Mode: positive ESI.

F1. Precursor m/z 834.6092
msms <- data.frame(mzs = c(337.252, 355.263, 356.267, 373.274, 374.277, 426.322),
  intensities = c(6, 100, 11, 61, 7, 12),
  ion = c("C24H33O+", "C24H35O2+", NA, "C24H37O3+", NA, "C24H44NO5+"))
Composition C48H84NO10+; not identified further. Eluted at 4.9 min.

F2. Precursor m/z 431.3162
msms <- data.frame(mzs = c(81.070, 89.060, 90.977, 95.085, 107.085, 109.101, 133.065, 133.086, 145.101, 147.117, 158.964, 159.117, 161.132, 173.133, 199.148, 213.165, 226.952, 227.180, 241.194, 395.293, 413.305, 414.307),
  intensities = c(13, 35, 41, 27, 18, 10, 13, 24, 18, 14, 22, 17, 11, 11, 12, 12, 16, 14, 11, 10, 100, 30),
  ion = c("C6H9+", NA, NA, "C7H11+", "C8H11+", "C8H13+", "C9H9O+", NA, "C11H13+", "C11H15+", NA, "C12H15+", "C12H17+", "C13H17+", "C15H19+", "C16H21+", NA, "C17H23+", "C18H25+ (C9H18O4 lost)", "C27H39O2+ (2 H2O lost)", "C27H41O3+ (H2O lost)", NA))
Composition C27H43O4+; not identified further. Class: Steroids and steroid derivatives. Eluted at 5.0 min.
Structure candidates, most likely first: 0.12 CC(CCCC(C)(O)C(=O)O)C1CCC2C3C(O)CC4CC(O)CCC4(C)C3CC(O)C12C as [M+H-2H2O]+; 0.04 CC(=CCCC(C)C1CCC2C3C(O)CC4CC(O)CCC4(C)C3CC(O)C12C)C(=O)O as [M+H-H2O]+; 0.03 CC(CCC(O)C(C)C(=O)O)C1CCC2C3C(O)CC4CC(O)CCC4(C)C3CC(O)C12C as [M+H-2H2O]+; 0.81 something else

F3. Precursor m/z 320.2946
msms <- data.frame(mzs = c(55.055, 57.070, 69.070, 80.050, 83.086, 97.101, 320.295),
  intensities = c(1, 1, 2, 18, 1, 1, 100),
  ion = c("C4H7+", "C4H9+", "C5H9+", "C5H6N+", "C6H11+", "C7H13+", "C21H38NO+ precursor"))
C21H38NO+; most likely C21H38NO as [M]+. No structure assigned. Eluted at 5.0 min.
Structure candidates for C21H38NO [M]+, most likely first: 0.16 16-pyridin-1-ium-1-ylhexadecan-1-ol, OCCCCCCCCCCCCCCCC[n+]1ccccc1; 0.84 something else

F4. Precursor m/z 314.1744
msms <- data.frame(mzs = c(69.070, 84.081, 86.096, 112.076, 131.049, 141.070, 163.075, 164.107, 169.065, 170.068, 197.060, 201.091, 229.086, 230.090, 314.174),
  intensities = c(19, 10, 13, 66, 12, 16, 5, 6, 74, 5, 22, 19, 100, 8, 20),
  ion = c("C5H9+", "C5H10N+", "C5H12N+", "C6H10NO+", "C9H7O+ (C10H17NO2 lost)", "C11H9+ (C8H15NO3 lost)", "C10H11O2+ (C9H13NO lost)", "C10H14NO+ (C9H10O2 lost)", "C12H9O+ (C7H15NO2 lost)", NA, "C13H9O2+ (C6H15NO lost)", "C13H13O2+ (C6H11NO lost)", "C14H13O3+ (C5H11N lost)", NA, "C19H24NO3+ precursor"))
Composition C19H24NO3+; not identified further. Class: Phenols. Eluted at 5.0 min.

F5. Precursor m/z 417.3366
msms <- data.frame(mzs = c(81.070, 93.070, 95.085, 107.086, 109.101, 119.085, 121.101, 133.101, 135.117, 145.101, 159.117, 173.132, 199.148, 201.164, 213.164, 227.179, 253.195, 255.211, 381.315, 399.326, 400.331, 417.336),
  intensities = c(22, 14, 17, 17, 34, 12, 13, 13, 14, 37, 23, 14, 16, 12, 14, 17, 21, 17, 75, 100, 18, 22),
  ion = c("C6H9+", "C7H9+", "C7H11+", "C8H11+", "C8H13+", "C9H11+", "C9H13+", "C10H13+", "C10H15+", "C11H13+", "C12H15+", "C13H17+", "C15H19+", "C15H21+", "C16H21+", "C17H23+ (C10H22O3 lost)", NA, "C19H27+ (C8H18O3 lost)", "C27H41O+ (2 H2O lost)", "C27H43O2+ (H2O lost)", NA, "C27H45O3+ precursor"))
Composition C27H45O3+; not identified further. Class: Steroids and steroid derivatives. Eluted at 5.0 min.

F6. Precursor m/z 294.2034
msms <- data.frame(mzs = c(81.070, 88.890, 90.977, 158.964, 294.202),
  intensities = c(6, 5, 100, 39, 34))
No confident match or formula. Eluted at 5.1 min.

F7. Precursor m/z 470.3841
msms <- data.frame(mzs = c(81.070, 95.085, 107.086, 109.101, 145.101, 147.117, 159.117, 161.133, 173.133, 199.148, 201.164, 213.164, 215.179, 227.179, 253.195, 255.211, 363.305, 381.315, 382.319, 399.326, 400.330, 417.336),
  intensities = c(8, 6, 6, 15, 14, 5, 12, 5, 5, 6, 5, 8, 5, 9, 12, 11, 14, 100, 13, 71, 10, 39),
  ion = c("C6H9+", "C7H11+", "C8H11+", "C8H13+", "C11H13+", "C11H15+", "C12H15+", "C12H17+", "C13H17+", "C15H19+", "C15H21+", "C16H21+", "C16H23+", "C17H23+", "C19H25+", "C19H27+", NA, "C27H41O+ (H11NO4 lost)", NA, "C27H43O2+ (H9NO3 lost)", NA, "C27H45O3+ (2 H2O + NH3 lost)"))
C27H52NO5+; most likely C27H48O5 as [M+NH4]+. No structure assigned. Eluted at 5.1 min.
Structure candidates for C27H48O5 [M+NH4]+, most likely first: 0.14 5beta-Bufol, CC(CCCC(C)(O)CO)C1CCC2C3C(O)CC4CC(O)CCC4(C)C3CC(O)C12C; 0.08 5b-Cholestane-3a,7a,12a,24,25-pentol, CC(CCC(O)C(C)(C)O)C1CCC2C3C(O)CC4CC(O)CCC4(C)C3CC(O)C12C; 0.05 5b-Cholestane-3a,7a,12a,23R,25-pentol, CC(CC(O)CC(C)(C)O)C1CCC2C3C(O)CC4CC(O)CCC4(C)C3CC(O)C12C; 0.04 5beta-cholestane-3alpha,7alpha,12alpha,24,26-pentol, CC(CO)C(O)CCC(C)C1CCC2C3C(O)CC4CC(O)CCC4(C)C3CC(O)C12C; 0.69 something else

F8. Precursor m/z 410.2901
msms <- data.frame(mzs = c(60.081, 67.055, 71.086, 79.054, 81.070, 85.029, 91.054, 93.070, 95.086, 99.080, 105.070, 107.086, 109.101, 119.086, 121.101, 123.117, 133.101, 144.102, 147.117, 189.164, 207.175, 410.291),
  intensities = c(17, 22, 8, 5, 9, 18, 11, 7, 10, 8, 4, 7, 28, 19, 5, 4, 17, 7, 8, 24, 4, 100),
  ion = c("C3H10N+", "C5H7+", "C5H11+", "C6H7+", "C6H9+", "C4H5O2+", "C7H7+", "C7H9+", "C7H11+", "C6H11O+", "C8H9+", "C8H11+", "C8H13+", "C9H11+", "C9H13+", "C9H15+", "C10H13+", "C7H14NO2+", "C11H15+", "C14H21+", "C14H23O+", "C23H40NO5+ precursor"))
[M+H]+ of CAR 16:3;O, C23H39NO5 (rule-based lipid annotation). Eluted at 5.1 min.

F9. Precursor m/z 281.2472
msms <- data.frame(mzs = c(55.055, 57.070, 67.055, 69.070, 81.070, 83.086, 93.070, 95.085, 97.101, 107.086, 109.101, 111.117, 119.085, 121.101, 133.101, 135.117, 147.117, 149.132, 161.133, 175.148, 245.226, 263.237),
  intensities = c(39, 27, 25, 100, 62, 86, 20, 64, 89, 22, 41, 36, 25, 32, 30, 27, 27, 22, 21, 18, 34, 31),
  ion = c("C4H7+", "C4H9+", "C5H7+", "C5H9+", "C6H9+", "C6H11+ (C12H22O2 lost)", "C7H9+ (C11H24O2 lost)", "C7H11+ (C11H22O2 lost)", "C7H13+ (C11H20O2 lost)", "C8H11+ (C10H22O2 lost)", "C8H13+ (C10H20O2 lost)", "C8H15+ (C10H18O2 lost)", "C9H11+ (C9H22O2 lost)", "C9H13+ (C9H20O2 lost)", "C10H13+ (C8H20O2 lost)", "C10H15+ (C8H18O2 lost)", "C11H15+ (C7H18O2 lost)", "C11H17+ (C7H16O2 lost)", NA, NA, "C18H29+ (2 H2O lost)", "C18H31O+ (H2O lost)"))
Composition C18H33O2+; not identified further. Class: Fatty Acyls. Eluted at 5.2 min.

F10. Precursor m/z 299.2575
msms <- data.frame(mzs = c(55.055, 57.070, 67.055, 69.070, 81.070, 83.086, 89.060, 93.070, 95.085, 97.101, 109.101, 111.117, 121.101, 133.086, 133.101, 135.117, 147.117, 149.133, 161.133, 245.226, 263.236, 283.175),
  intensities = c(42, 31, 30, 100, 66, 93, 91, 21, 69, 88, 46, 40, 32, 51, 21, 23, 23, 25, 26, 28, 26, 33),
  ion = c("C4H7+", "C4H9+", "C5H7+", "C5H9+", "C6H9+", "C6H11+", NA, "C7H9+", "C7H11+", "C7H13+", "C8H13+ (C10H22O3 lost)", "C8H15+ (C10H20O3 lost)", "C9H13+ (C9H22O3 lost)", NA, "C10H13+ (C8H22O3 lost)", "C10H15+ (C8H20O3 lost)", "C11H15+ (C7H20O3 lost)", "C11H17+ (C7H18O3 lost)", "C12H17+ (C6H18O3 lost)", "C18H29+ (3 H2O lost)", "C18H31O+ (2 H2O lost)", NA))
Composition C18H35O3+; not identified further. Eluted at 5.2 min.

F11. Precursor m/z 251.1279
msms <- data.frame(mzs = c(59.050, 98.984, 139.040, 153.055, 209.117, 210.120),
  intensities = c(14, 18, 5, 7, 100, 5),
  ion = c("C3H7O+ (C11H12O3 lost)", NA, "C7H7O3+ (C7H12O lost)", "C8H9O3+ (C6H10O lost)", "C12H17O3+ (C2H2O lost)", NA))
Composition C14H19O4+; not identified further. Eluted at 5.2 min.
Structure candidates, most likely first: 0.12 CCCCCc1oc(CCC(=O)O)c(C(=O)O)c1C as [M+H-H2O]+; 0.10 (7-methoxy-2,2-dimethyl-3,4-dihydrochromen-6-yl) acetate, COc1cc2c(cc1OC(C)=O)CCC(C)(C)O2 as [M+H]+; 0.78 something else

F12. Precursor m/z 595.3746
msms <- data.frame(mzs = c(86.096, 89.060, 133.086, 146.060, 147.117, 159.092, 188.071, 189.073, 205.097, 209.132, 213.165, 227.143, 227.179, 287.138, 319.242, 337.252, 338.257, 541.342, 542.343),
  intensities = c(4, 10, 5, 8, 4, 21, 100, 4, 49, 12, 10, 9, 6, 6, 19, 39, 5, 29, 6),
  ion = c(NA, NA, NA, "C9H8NO+", "C11H15+", "C10H11N2+ tryptophan immonium", "C11H10NO2+", NA, "C11H13N2O2+", "C16H17+", "C16H21+", "C16H19O+", "C17H23+", "C16H19N2O3+", "C24H31+", "C24H33O+", NA, "C35H45N2O3+ (3 H2O lost)", NA))
Level 2: Trp-CA | C35H50N2O6 | [M+H]+ | CC(CCC(=O)NC(Cc1c[nH]c2ccccc12)C(=O)O)C1CCC2C3C(O)CC4CC(O)CCC4(C)C3CC(O)C12C. Eluted at 5.2 min.

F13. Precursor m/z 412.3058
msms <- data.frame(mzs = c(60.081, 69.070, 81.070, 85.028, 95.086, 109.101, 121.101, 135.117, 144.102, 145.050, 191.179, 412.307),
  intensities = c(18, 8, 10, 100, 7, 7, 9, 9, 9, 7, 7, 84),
  ion = c("C3H10N+", "C5H9+", "C6H9+", "C4H5O2+", "C7H11+", "C8H13+", "C9H13+", "C10H15+", "C7H14NO2+", "C6H9O4+", "C14H23+", "C23H42NO5+ precursor"))
acylcarnitine; CAR 16:2;O; C23H41NO5; [M+H]+. Eluted at 5.2 min.

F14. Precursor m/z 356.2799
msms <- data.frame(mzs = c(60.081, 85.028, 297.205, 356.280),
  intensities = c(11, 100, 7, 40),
  ion = c("C3H10N+", "C4H5O2+", "C17H29O4+ (C3H9N lost)", "C20H38NO4+ precursor"))
Level 3: CAR 13:1 | C20H37NO4 | [M+H]+. Eluted at 5.2 min.

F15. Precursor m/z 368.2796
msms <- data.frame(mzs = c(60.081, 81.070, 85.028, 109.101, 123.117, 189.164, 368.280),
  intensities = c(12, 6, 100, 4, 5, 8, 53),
  ion = c("C3H10N+", "C6H9+", "C4H5O2+", "C8H13+", "C9H15+", "C14H21+ (C7H17NO4 lost)", "C21H38NO4+ precursor"))
CAR 14:2, C21H37NO4, [M+H]+; acylcarnitine by its class-specific fragments. Eluted at 5.3 min.

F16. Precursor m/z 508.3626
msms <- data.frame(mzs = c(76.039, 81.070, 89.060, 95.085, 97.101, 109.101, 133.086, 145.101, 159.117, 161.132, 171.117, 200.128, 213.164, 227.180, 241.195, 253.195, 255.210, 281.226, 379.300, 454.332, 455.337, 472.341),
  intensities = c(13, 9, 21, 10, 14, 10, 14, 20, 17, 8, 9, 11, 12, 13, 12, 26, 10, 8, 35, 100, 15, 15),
  ion = c(NA, "C6H9+", NA, "C7H11+", NA, "C8H13+", NA, "C11H13+", "C12H15+", "C12H17+", "C13H15+", "C10H18NO3+", "C16H21+", "C17H23+", "C18H25+", "C19H25+", NA, NA, "C27H39O+ (C2H11NO5 lost)", "C29H44NO3+ (3 H2O lost)", NA, "C29H46NO4+ (2 H2O lost)"))
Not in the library, but it fragments like a known compound (CC(CCCNCC(=O)O)C1CCC2C3C(O)CC4CC(O)CCC4(C)C3CC(O)C12C) offset by +56.0262 = +C3H4O. Ion C29H50NO6+, neutral C29H49NO6. Treat the relationship as a lead only. Eluted at 5.3 min.

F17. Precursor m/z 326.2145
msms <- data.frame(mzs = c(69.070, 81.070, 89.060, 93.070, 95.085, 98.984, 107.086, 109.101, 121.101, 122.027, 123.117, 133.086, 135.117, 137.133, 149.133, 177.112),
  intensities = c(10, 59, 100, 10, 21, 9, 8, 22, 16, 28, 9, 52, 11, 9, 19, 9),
  ion = c("C5H9+", "C6H9+", NA, "C7H9+", "C7H11+", NA, "C8H11+", "C8H13+", "C9H13+", "C3H8NO2S+", "C9H15+", NA, "C10H15+ (C8H17NO2S lost)", "C10H17+ (C8H15NO2S lost)", "C11H17+ (C7H15NO2S lost)", NA))
C18H32NO2S+; most likely C18H31NO2S as [M+H]+. No structure assigned. Eluted at 5.3 min.
Structure candidates for C18H31NO2S [M+H]+, most likely first: 0.28 S-farnesylcysteine, CC(C)=CCCC(C)=CCCC(C)=CCSCC(N)C(=O)O; 0.11 CC(C)=CCCC(C)=CCCC(C)=CCOC(=O)C(N)CS; 0.05 CC(C)=CCCC(C)=CCCC(C)=CCNC(CS)C(=O)O; 0.04 CC=C(C)CC(C=C(C)CCC=C(C)C)OC(=O)C(N)CS; 0.04 CC(C)=CCCC(C)=CCCC(C)=CCSCCC(=O)NO; 0.48 something else

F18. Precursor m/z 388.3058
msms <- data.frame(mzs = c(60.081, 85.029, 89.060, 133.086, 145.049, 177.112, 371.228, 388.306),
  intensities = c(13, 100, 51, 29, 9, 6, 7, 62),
  ion = c("C3H10N+", "C4H5O2+", NA, NA, "C6H9O4+", NA, NA, "C21H42NO5+ precursor"))
Level 3: CAR 14:0;O | C21H41NO5 | [M+H]+. The places of the oxygens and of any double bond are not determined. Eluted at 5.3 min.

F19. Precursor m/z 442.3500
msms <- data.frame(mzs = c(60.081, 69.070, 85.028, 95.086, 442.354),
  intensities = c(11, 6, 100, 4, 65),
  ion = c("C3H10N+", "C5H9+", "C4H5O2+", "C7H11+", "C25H48NO5+ precursor"))
Lipid CAR 18:1;O (C25H47NO5, [M+H]+); chains and positions are not fixed. Eluted at 5.3 min.

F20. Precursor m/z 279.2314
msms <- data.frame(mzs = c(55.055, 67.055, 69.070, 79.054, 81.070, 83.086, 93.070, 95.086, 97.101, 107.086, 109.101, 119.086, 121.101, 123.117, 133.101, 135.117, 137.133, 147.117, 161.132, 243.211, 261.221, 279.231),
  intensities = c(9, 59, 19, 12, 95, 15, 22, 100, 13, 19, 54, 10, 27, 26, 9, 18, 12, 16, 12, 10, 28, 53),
  ion = c("C4H7+", "C5H7+", "C5H9+", "C6H7+", "C6H9+ (C12H22O2 lost)", "C6H11+ (C12H20O2 lost)", "C7H9+ (C11H22O2 lost)", "C7H11+ (C11H20O2 lost)", "C7H13+ (C11H18O2 lost)", "C8H11+ (C10H20O2 lost)", "C8H13+ (C10H18O2 lost)", "C9H11+ (C9H20O2 lost)", "C9H13+ (C9H18O2 lost)", "C9H15+ (C9H16O2 lost)", "C10H13+ (C8H18O2 lost)", "C10H15+ (C8H16O2 lost)", "C10H17+ (C8H14O2 lost)", "C11H15+ (C7H16O2 lost)", "C12H17+ (C6H14O2 lost)", "C18H27+ (2 H2O lost)", "C18H29O+ (H2O lost)", "C18H31O2+ precursor"))
Composition C18H31O2+; not identified further. Class: Fatty Acyls. Eluted at 5.3 min.

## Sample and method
Organism or sample type: Homo sapiens
MS platform: Q Exactive
Preparation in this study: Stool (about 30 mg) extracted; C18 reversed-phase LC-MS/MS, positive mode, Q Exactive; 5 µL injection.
Material: feces
Clinical group: inflammatory bowel disease
Method: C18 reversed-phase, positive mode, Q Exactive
Data set: SEED - Hyperbaric
Tags: stool
Repository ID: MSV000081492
